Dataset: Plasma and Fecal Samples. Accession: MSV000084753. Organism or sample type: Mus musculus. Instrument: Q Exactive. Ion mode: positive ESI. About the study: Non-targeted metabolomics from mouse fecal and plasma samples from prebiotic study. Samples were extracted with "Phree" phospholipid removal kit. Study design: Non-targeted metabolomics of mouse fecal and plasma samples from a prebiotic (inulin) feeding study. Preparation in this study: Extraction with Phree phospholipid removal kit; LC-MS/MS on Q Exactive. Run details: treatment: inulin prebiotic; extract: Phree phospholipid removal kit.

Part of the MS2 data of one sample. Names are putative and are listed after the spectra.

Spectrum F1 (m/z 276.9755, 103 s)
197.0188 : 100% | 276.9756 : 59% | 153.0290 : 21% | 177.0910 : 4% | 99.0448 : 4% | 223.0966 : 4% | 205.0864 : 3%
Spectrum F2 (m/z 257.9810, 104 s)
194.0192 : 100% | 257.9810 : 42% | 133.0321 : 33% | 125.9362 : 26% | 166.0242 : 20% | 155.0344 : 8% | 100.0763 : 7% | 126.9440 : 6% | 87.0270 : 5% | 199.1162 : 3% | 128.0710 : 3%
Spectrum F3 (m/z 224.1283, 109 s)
178.1228 : 100% "C11H16NO+" | 160.1123 : 83% "C11H14N+" | 224.1278 : 61% "precursor" | 206.0811 : 32% | 206.1177 : 29% "C12H16NO2+" | 178.0866 : 23% "C10H12NO2+" | 120.0812 : 14% "C8H10N+" | 105.0704 : 10% "C8H9+" | 149.0713 : 5% | 118.0656 : 5% "C8H8N+" | 136.0868 : 4% | 188.1065 : 4% | 183.0824 : 3% | 178.0510 : 3%
Spectrum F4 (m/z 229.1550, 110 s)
116.0711 : 100% "C5H10NO2+" | 229.1553 : 75% "precursor" | 212.1283 : 38% "C11H18NO3+" | 86.0971 : 18% "C5H12N+" | 183.1131 : 14% "C9H15N2O2+" | 114.0918 : 13% "C6H12NO+" | 211.1088 : 7% | 197.1400 : 6% | 147.1170 : 6% | 212.0949 : 6% | 211.1449 : 5% "C11H19N2O2+" | 84.0451 : 5% "C4H6NO+" | 141.1023 : 4% "C7H13N2O+" | 151.0759 : 4% | 132.1022 : 3% | 138.0919 : 3%
Spectrum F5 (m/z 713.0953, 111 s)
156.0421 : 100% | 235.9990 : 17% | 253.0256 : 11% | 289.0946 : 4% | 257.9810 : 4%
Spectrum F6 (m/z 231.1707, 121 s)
231.1705 : 100% "precursor" | 114.0918 : 97% "C6H12NO+" | 214.1440 : 52% "C11H20NO3+" | 132.1022 : 47% "C6H14NO2+" | 118.0866 : 33% "C5H12NO2+" | 86.0971 : 31% "C5H12N+" | 185.1650 : 14% "C10H21N2O+" | 79.0550 : 12% "C6H7+" | 168.1385 : 10% "C10H18NO+" | 96.0813 : 10% "C6H10N+" | 196.1337 : 9% "C11H18NO2+" | 134.0603 : 7% | 213.1594 : 7% "C11H21N2O2+" | 85.0291 : 7% "C4H5O2+" | 84.0814 : 6% "C5H10N+" | 97.0654 : 6% "C6H9O+" | 167.0704 : 6% | 130.0501 : 5% "C5H8NO3+"
Spectrum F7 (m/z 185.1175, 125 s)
113.0602 : 100% "C6H9O2+" | 125.0965 : 89% "C8H13O+" | 121.1015 : 67% "C9H13+" | 107.0860 : 65% "C8H11+" | 139.1120 : 63% "C9H15O+" | 167.1068 : 51% "C10H15O2+" | 93.0705 : 46% "C7H9+" | 84.9604 : 45% | 149.0963 : 39% "C10H13O+" | 185.1171 : 33% "precursor" | 97.0654 : 30% "C6H9O+" | 87.0447 : 25% "C4H7O2+" | 131.0858 : 24% "C10H11+" | 139.0755 : 24% "C8H11O2+" | 79.0549 : 23% "C6H7+" | 125.0602 : 18% "C7H9O2+" | 167.0700 : 16% | 95.0862 : 15% "C7H11+"
Spectrum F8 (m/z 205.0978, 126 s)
188.0707 : 100% "C11H10NO2+" | 146.0601 : 75% "C9H8NO+" | 144.0809 : 13% "C10H10N+" | 118.0654 : 9% "C8H8N+" | 159.0918 : 9% "C10H11N2+" | 205.0977 : 4% "precursor" | 170.0601 : 4% "C11H8NO+" | 132.0809 : 4% "C9H10N+"
Spectrum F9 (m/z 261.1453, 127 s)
86.0971 : 100% "C5H12N+" | 132.1022 : 68% "C6H14NO2+" | 84.0451 : 35% "C4H6NO+" | 198.1128 : 21% "C10H16NO3+" | 130.0502 : 17% "C5H8NO3+" | 244.1183 : 16% "C11H18NO5+" | 261.1453 : 15% "precursor" | 170.1177 : 5% "C9H16NO2+" | 84.0815 : 5% | 167.0817 : 4% | 233.0922 : 3%
Spectrum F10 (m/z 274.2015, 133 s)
274.2014 : 100% "precursor" | 238.1803 : 16% "C14H24NO2+" | 256.1909 : 14% "C14H26NO3+" | 171.1018 : 4% "C9H15O3+" | 86.0971 : 4% "C5H12N+" | 111.0809 : 4% "C7H11O+" | 115.0870 : 3% | 220.1697 : 2% "C14H22NO+" | 212.1647 : 2% "C12H22NO2+" | 153.0912 : 2% | 143.0817 : 2% | 132.1022 : 2% "C6H14NO2+" | 107.0861 : 2% "C8H11+" | 133.0320 : 2% | 126.0224 : 1% | 83.0862 : 1% "C6H11+" | 128.0709 : 1% "C6H10NO2+" | 93.0705 : 1% "C7H9+"
Spectrum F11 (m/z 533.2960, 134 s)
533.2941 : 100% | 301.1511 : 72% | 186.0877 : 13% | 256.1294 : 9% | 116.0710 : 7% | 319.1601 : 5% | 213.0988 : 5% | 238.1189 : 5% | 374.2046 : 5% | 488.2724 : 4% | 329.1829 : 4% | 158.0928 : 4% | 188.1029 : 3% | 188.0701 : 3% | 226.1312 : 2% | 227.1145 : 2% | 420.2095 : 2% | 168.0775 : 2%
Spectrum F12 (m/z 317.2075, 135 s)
84.0815 : 100% "C5H10N+" | 317.2078 : 36% "precursor" | 186.0763 : 32% "C8H12NO4+" | 147.1130 : 32% "C6H15N2O2+" | 130.0865 : 30% "C6H12NO2+" | 142.0865 : 23% "C7H12NO2+" | 128.0709 : 16% "C6H10NO2+" | 140.0708 : 9% "C7H10NO2+" | 254.1751 : 8% "C14H24NO3+" | 129.1026 : 8% "C6H13N2O+" | 299.1970 : 6% "C15H27N2O4+" | 158.0816 : 5% "C7H12NO3+" | 98.0970 : 5% "C6H12N+" | 203.1026 : 5% "C8H15N2O4+" | 121.0290 : 4% | 271.2016 : 3% | 86.0972 : 3%

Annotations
F1 (276.9755): Unknown.
F2 (257.9810): Unassigned.
F3 (224.1283): The ion is C12H18NO3+. Class: Carboxylic acids and derivatives.
F4 (229.1550): C11H21N2O3+; most likely C11H20N2O3 as [M+H]+. No structure assigned.
Candidates for C11H20N2O3 [M+H]+, with the chance of each: 22% 1-(6-aminohexanoyl)pyrrolidine-2-carboxylic acid, NCCCCCC(=O)N1CCCC1C(=O)O (in silico) | 78% none of these
F5 (713.0953): No confident match or formula.
F6 (231.1707): C11H23N2O3+; most likely C11H22N2O3 as [M+H]+. No structure assigned.
Candidates for C11H22N2O3 [M+H]+, with the chance of each: 47% 2-(6-aminohexanoylamino)-3-methylbutanoic acid, CC(C)C(NC(=O)CCCCCN)C(=O)O | 7% 2-(6-aminohexanoylamino)pentanoic acid, CCCC(NC(=O)CCCCCN)C(=O)O | 46% none of these
F7 (185.1175): The ion is C10H17O3+.
F8 (205.0978): [M+H]+, C11H12N2O2, NC(Cc1c[nH]c2ccccc12)C(=O)O, Tryptophan [level 2] The spectrum does not separate it from O=C(O)CNCc1c[nH]c2ccccc12.
F9 (261.1453): Level 2: gamma-Glutamylleucine | C11H20N2O5 | [M+H]+ | C(CC(N)C(=O)O)C(=O)NC(CC(C)C)C(=O)O No standard was run, so an isomer is possible.
F10 (274.2015): Tentative composition C14H28NO4+.
F11 (533.2960): Unassigned.
F12 (317.2075): C15H29N2O5+; most likely C15H28N2O5 as [M+H]+. No structure assigned.
Candidates for C15H28N2O5 [M+H]+, with the chance of each: 10% 9-[[(5S)-5-amino-5-carboxypentyl]amino]-9-oxononanoic acid, NC(CCCCNC(=O)CCCCCCCC(=O)O)C(=O)O | 8% 9-[[(1S)-5-amino-1-carboxypentyl]amino]-9-oxononanoic acid, NCCCCC(NC(=O)CCCCCCCC(=O)O)C(=O)O (in silico) | 82% none of these
